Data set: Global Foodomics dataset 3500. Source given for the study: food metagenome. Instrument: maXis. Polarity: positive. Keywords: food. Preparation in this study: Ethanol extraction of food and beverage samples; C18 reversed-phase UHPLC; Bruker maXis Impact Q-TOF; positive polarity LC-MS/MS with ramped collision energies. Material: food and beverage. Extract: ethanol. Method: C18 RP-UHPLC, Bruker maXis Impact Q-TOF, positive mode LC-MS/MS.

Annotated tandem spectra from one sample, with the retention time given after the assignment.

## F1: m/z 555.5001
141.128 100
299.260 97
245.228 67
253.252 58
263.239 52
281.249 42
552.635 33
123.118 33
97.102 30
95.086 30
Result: Tentative composition C34H67O5+. Retention time: 652 s.
Annotated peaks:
299.260: C18H35O3+
281.249: C18H33O2+
263.239: C18H31O+
253.252: C17H33O+
245.228: C18H29+
141.128: C9H17O+
123.118: C9H15+
97.102: C7H13+
95.086: C7H11+

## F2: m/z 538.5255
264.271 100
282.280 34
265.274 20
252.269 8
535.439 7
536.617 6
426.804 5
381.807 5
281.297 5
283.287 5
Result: Ion formula C34H68NO3+; adduct and structure open. Another ion of the same compound would help confirm this. Retention time: 683 s.
Annotated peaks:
282.280: C18H36NO+
264.271: C18H34N+
252.269: C17H34N+

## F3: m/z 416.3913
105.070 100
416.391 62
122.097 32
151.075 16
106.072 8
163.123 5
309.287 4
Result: Likely formula C28H49NO ([M+H]+, ion C28H50NO+). Retention time: 628 s.
Annotated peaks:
416.391: C28H50NO+ (precursor)
122.097: C8H12N+
105.070: C8H9+
Ranked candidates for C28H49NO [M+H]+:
CCCCCCCCCCCCCCCCCCCC(=O)NCCc1ccccc1 (in silico) 0.17
none of these 0.83

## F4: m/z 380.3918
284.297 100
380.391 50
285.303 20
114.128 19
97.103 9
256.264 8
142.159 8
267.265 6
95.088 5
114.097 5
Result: Ion formula C25H50NO+; adduct and structure open. Retention time: 622 s.
Annotated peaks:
380.391: C25H50NO+ (precursor)
284.297: C18H38NO+
256.264: C16H34NO+
142.159: C9H20N+
114.128: C7H16N+

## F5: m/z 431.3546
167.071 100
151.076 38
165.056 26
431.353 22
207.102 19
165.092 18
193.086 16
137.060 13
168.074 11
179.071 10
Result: Tentative composition C28H47O3+. Retention time: 637 s.
Annotated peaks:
431.353: C28H47O3+ (precursor)
207.102: C12H15O3+
193.086: C11H13O3+
179.071: C10H11O3+
167.071: C9H11O3+
165.092: C10H13O2+
165.056: C9H9O3+
151.076: C9H11O2+
137.060: C8H9O2+

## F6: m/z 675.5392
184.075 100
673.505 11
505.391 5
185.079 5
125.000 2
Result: Likely formula C37H75N2O6P ([M+H]+, ion C37H76N2O6P+). Retention time: 624 s.
Annotated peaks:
184.075: C5H15NO4P+
